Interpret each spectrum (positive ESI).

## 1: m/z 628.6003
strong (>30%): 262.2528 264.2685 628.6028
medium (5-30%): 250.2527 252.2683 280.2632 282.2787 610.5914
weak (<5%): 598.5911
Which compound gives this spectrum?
The ion is C42H78NO2+. Likely class: Sphingolipids. Retention 1165 s.
Peaks: 628.6028 = C42H78NO2+ (precursor); 610.5914 = C42H76NO+; 598.5911 = C41H76NO+; 282.2787 = C18H36NO+; 280.2632 = C18H34NO+; 264.2685 = C18H34N+; 262.2528 = C18H32N+; 252.2683 = C17H34N+; 250.2527 = C17H32N+

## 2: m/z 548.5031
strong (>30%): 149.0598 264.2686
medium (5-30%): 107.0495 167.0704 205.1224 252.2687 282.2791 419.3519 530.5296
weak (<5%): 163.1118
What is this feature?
Fragments are those of a ceramide. Mass fits Cer 18:1;O2/17:2, C35H65NO3, as [M+H]+. Retention 1171 s.
Peaks: 419.3519 = C27H47O3+; 282.2791 = C18H36NO+; 264.2686 = C18H34N+; 252.2687 = C17H34N+; 205.1224 = C13H17O2+; 167.0704 = C9H11O3+; 163.1118 = C11H15O+; 149.0598 = C9H9O2+; 107.0495 = C7H7O+

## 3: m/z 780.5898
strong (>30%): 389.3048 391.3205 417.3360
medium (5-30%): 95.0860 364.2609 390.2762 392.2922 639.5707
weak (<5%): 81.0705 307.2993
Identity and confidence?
C45H83NO7P+; most likely C45H82NO7P as [M+H]+. No structure assigned. Retention 1168 s.
Peaks: 639.5707 = C43H75O3+; 417.3360 = C27H45O3+; 392.2922 = C20H43NO4P+; 391.3205 = C25H43O3+; 390.2762 = C20H41NO4P+; 389.3048 = C25H41O3+; 364.2609 = C18H39NO4P+; 307.2993 = C21H39O+; 95.0860 = C7H11+; 81.0705 = C6H9+

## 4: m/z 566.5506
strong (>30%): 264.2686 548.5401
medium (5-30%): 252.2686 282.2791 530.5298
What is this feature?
[M+H]+ of Cer 18:1;O2/18:0, C36H71NO3 (rule-based lipid annotation). Retention 1166 s.
Peaks: 548.5401 = C36H70NO2+; 530.5298 = C36H68NO+; 282.2791 = C18H36NO+; 264.2686 = C18H34N+; 252.2686 = C17H34N+

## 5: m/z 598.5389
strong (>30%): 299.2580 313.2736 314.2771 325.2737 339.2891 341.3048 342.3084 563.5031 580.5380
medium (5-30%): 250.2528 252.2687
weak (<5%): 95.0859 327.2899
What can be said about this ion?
The ion is C36H72NO5+. Likely class: Glycerolipids. Retention 1168 s.
Peaks: 563.5031 = C36H67O4+; 341.3048 = C21H41O3+; 339.2891 = C21H39O3+; 327.2899 = C20H39O3+; 325.2737 = C20H37O3+; 313.2736 = C19H37O3+; 299.2580 = C18H35O3+; 252.2687 = C17H34N+; 250.2528 = C17H32N+; 95.0859 = C7H11+

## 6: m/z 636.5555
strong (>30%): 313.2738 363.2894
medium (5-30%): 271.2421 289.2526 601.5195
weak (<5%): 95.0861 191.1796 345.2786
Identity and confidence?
Lipid: DG 16:0_20:3 (C39H70O5, [M+NH4]+). Retention 1170 s.
Peaks: 601.5195 = C39H69O4+; 363.2894 = C23H39O3+; 345.2786 = C23H37O2+; 313.2738 = C19H37O3+; 289.2526 = C20H33O+; 271.2421 = C20H31+; 191.1796 = C14H23+; 95.0861 = C7H11+

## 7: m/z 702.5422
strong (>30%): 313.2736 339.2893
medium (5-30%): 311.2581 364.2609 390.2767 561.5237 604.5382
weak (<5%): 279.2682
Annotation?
C39H77NO7P+; most likely C39H76NO7P as [M+H]+. No structure assigned. Likely class: Glycerophospholipids. Retention 1165 s.
Peaks: 561.5237 = C37H69O3+; 390.2767 = C20H41NO4P+; 364.2609 = C18H39NO4P+; 339.2893 = C21H39O3+; 313.2736 = C19H37O3+; 311.2581 = C19H35O3+; 279.2682 = C19H35O+

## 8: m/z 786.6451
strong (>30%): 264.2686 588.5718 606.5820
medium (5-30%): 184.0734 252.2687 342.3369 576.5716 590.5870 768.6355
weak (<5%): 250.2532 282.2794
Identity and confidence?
C45H88NO9+; most likely C45H87NO9 as [M+H]+. No structure assigned. Likely class: Fatty Acyls. Retention 1170 s.
Peaks: 768.6355 = C45H86NO8+; 606.5820 = C39H76NO3+; 590.5870 = C39H76NO2+; 588.5718 = C39H74NO2+; 576.5716 = C38H74NO2+; 342.3369 = C21H44NO2+; 282.2794 = C18H36NO+; 264.2686 = C18H34N+; 252.2687 = C17H34N+; 250.2532 = C17H32N+

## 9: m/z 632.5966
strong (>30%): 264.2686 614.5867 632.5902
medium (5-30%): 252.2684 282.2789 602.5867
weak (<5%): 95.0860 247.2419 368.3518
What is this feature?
Cer 18:1;O2/23:2, C41H77NO3, [M+H]+; ceramide by its class-specific fragments. Double-bond positions are not determined. Retention 1168 s.
Peaks: 632.5902 = C41H78NO3+ (precursor); 614.5867 = C41H76NO2+; 602.5867 = C40H76NO2+; 368.3518 = C23H46NO2+; 282.2789 = C18H36NO+; 264.2686 = C18H34N+; 252.2684 = C17H34N+; 247.2419 = C18H31+; 95.0860 = C7H11+

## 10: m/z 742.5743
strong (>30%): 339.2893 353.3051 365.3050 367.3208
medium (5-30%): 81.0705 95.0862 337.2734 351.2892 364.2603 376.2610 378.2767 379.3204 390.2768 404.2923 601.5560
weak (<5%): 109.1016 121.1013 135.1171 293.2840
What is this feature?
C42H81NO7P+; most likely C42H80NO7P as [M+H]+. No structure assigned. Likely class: Glycerophospholipids. Retention 1169 s.
Peaks: 601.5560 = C40H73O3+; 404.2923 = C21H43NO4P+; 390.2768 = C20H41NO4P+; 379.3204 = C24H43O3+; 378.2767 = C19H41NO4P+; 376.2610 = C19H39NO4P+; 367.3208 = C23H43O3+; 365.3050 = C23H41O3+; 364.2603 = C18H39NO4P+; 353.3051 = C22H41O3+; 351.2892 = C22H39O3+; 339.2893 = C21H39O3+; 337.2734 = C21H37O3+; 293.2840 = C20H37O+; 135.1171 = C10H15+; 121.1013 = C9H13+; 109.1016 = C8H13+; 95.0862 = C7H11+; 81.0705 = C6H9+

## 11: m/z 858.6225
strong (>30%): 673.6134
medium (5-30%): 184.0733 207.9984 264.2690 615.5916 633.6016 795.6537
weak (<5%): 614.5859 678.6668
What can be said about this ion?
[M+H]+ of PS 41:2, C47H88NO10P (rule-based lipid annotation). Sum composition; the individual chains are not resolved. Retention 1166 s.
Peaks: 673.6134 = C44H81O4+; 615.5916 = C38H79O5+; 614.5859 = C41H76NO2+; 264.2690 = C18H34N+

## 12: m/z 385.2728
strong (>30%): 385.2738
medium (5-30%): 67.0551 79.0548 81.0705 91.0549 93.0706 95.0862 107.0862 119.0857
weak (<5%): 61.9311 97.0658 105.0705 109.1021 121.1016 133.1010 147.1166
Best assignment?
The ion is C25H37O3+. Retention 1171 s.
Peaks: 385.2738 = C25H37O3+ (precursor); 147.1166 = C11H15+; 133.1010 = C10H13+; 121.1016 = C9H13+; 119.0857 = C9H11+; 109.1021 = C8H13+; 107.0862 = C8H11+; 105.0705 = C8H9+; 97.0658 = C6H9O+; 95.0862 = C7H11+; 93.0706 = C7H9+; 91.0549 = C7H7+; 81.0705 = C6H9+; 79.0548 = C6H7+; 67.0551 = C5H7+

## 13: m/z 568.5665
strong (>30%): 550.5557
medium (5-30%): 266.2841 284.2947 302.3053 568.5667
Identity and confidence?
[M+H]+ of Cer 36:0;O2, C36H73NO3; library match, given at the level the spectrum supports. Retention 1174 s.
Peaks: 568.5667 = C36H74NO3+ (precursor); 550.5557 = C36H72NO2+; 302.3053 = C18H40NO2+; 284.2947 = C18H38NO+; 266.2841 = C18H36N+

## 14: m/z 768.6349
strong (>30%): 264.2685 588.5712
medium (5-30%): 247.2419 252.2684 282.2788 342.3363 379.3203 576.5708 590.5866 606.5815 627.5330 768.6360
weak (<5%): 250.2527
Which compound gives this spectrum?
hexosylceramide; HexCer 18:1;O2/21:1; C45H85NO8; [M+H]+. Double-bond positions are not determined. Co-elutes with scan 8, which gives this ion as a fragment: possibly formed in the source. Retention 1168 s.
Peaks: 768.6360 = C45H86NO8+ (precursor); 606.5815 = C39H76NO3+; 590.5866 = C39H76NO2+; 588.5712 = C39H74NO2+; 576.5708 = C38H74NO2+; 379.3203 = C24H43O3+; 342.3363 = C21H44NO2+; 282.2788 = C18H36NO+; 264.2685 = C18H34N+; 252.2684 = C17H34N+; 250.2527 = C17H32N+; 247.2419 = C18H31+

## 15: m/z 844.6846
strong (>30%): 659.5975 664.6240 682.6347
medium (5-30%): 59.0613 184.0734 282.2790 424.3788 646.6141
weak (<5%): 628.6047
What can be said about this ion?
[M+H]+ of HexCer 42:1;O4, C48H93NO10. Retention 1171 s.
Peaks: 682.6347 = C42H84NO5+; 664.6240 = C42H82NO4+; 646.6141 = C42H80NO3+; 424.3788 = C26H50NO3+; 282.2790 = C18H36NO+

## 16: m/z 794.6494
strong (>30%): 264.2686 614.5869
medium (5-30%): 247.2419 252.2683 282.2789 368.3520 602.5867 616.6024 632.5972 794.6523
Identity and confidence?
hexosylceramide; HexCer 18:1;O2/23:2; C47H87NO8; [M+H]+. Retention 1166 s.
Peaks: 794.6523 = C47H88NO8+ (precursor); 632.5972 = C41H78NO3+; 616.6024 = C41H78NO2+; 614.5869 = C41H76NO2+; 602.5867 = C40H76NO2+; 368.3520 = C23H46NO2+; 282.2789 = C18H36NO+; 264.2686 = C18H34N+; 252.2683 = C17H34N+; 247.2419 = C18H31+

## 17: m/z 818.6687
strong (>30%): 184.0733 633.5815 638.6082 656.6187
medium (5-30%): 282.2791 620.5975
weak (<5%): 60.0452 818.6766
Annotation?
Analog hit: HexCer 38:0;O4 | [M+H]+ | delta +28.0313 | +C2H4. So [M+H]+ of C46H91NO10. The link is tentative. Retention 1171 s.
Peaks: 818.6766 = C46H92NO10+ (precursor); 656.6187 = C40H82NO5+; 638.6082 = C40H80NO4+; 282.2791 = C18H36NO+

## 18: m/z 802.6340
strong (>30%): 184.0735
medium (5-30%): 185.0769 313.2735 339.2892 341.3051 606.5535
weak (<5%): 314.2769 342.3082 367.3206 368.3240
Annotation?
PC 37:1, C45H88NO8P, [M+H]+; phosphatidylcholine by its class-specific fragments. Retention 1172 s.
Peaks: 367.3206 = C23H43O3+; 341.3051 = C21H41O3+; 339.2892 = C21H39O3+; 313.2735 = C19H37O3+

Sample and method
Sample origin: Mus musculus
Mass spectrometer: Q Exactive
Preparation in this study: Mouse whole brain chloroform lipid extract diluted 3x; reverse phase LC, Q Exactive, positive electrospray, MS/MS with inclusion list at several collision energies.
Sample metadata: extract: chloroform lipid extract, 3x diluted; genotype: wild type; material: whole brain
Project: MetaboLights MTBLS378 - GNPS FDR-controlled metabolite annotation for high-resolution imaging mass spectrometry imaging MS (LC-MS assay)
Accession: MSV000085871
